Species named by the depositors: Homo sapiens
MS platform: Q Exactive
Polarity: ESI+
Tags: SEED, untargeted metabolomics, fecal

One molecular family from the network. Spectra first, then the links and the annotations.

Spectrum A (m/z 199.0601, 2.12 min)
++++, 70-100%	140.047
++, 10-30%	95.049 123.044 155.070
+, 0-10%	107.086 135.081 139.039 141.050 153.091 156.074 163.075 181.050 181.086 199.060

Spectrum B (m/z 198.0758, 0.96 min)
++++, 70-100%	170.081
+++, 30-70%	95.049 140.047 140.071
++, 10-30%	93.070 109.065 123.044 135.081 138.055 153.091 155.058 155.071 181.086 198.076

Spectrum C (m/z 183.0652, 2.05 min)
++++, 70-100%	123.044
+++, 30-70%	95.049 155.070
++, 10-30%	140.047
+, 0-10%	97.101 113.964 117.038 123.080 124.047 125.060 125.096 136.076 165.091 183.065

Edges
A - C: 15.995 (+O)
A - B: 0.984 (+O -HN)

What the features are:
A: C9H10O5, [M+H]+: Syringic acid or an isomer (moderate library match). COc1cc(C(=O)O)cc(OC)c1O
C: Likely formula C9H10O4 ([M+H]+, ion C9H11O4+).
B: Likely formula C9H11NO4 ([M+H]+, ion C9H12NO4+).
